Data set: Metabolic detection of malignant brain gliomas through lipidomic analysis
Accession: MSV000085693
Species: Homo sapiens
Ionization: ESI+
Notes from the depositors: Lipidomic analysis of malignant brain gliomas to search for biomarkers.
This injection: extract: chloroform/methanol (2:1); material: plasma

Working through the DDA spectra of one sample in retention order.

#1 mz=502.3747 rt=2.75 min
327.254 | 10000 (C19H35O4+)
141.091 | 7866 (C8H13O2+)
57.071 | 6030 (C4H9+)
59.061 | 4436
127.112 | 4150 (C8H15O+)
88.113 | 4014
341.232 | 2291 (C19H33O5+)
95.086 | 1874 (C7H11+)
123.080 | 1295 (C8H11O+)
81.071 | 838 (C6H9+)
133.102 | 809 (C10H13+)
328.258 | 776
74.097 | 750
67.055 | 726 (C5H7+)
71.086 | 601 (C5H11+)
85.102 | 529 (C6H13+)
85.029 | 485 (C4H5O2+)
404.483 | 434
201.149 | 411 (C11H21O3+)
117.872 | 410
222.850 | 399
109.102 | 375
Annotation: Ion formula C27H52NO7+; adduct and structure open. Class: Glycerolipids.

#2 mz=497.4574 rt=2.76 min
71.086 | 10000 (C5H11+)
57.071 | 8491 (C4H9+)
85.102 | 6792 (C6H13+)
129.055 | 5088 (C6H9O3+)
111.044 | 4165 (C6H7O2+)
101.060 | 3730 (C5H9O2+)
147.065 | 3677 (C6H11O4+)
59.061 | 2462
297.243 | 1882 (C18H33O3+)
184.074 | 1857
104.108 | 1746
74.097 | 1322
311.259 | 929 (C19H35O3+)
99.118 | 923 (C7H15+)
113.133 | 770 (C8H17+)
55.055 | 646 (C4H7+)
83.050 | 416 (C5H7O+)
91.936 | 351
88.113 | 314
86.097 | 289
72.090 | 268
361.019 | 237
315.255 | 226
89.061 | 216
185.077 | 208
396.945 | 204
328.983 | 201
97.102 | 200
130.059 | 198
478.882 | 195
83.086 | 187
112.048 | 186
208.238 | 180
86.105 | 178
148.098 | 174
111.118 | 173
Annotation: Ion formula C31H61O4+; adduct and structure open. Class: Fatty Acyls.

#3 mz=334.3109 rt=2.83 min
95.086 | 10000 (C7H11+)
81.071 | 7861 (C6H9+)
317.282 | 7710
109.102 | 6157 (C8H13+)
334.311 | 5630 (precursor)
67.055 | 5459 (C5H7+)
123.117 | 1833 (C9H15+)
80.949 | 1497
107.086 | 1339 (C8H11+)
93.071 | 1285 (C7H9+)
69.071 | 1256 (C5H9+)
79.055 | 1252 (C6H7+)
121.102 | 1166 (C9H13+)
135.117 | 907 (C10H15+)
133.102 | 903 (C10H13+)
59.061 | 875
91.930 | 804
83.086 | 783 (C6H11+)
137.132 | 762 (C10H17+)
149.023 | 744
50.047 | 710
92.107 | 669
123.989 | 668
Annotation: Ion formula C22H40NO+; adduct and structure open.
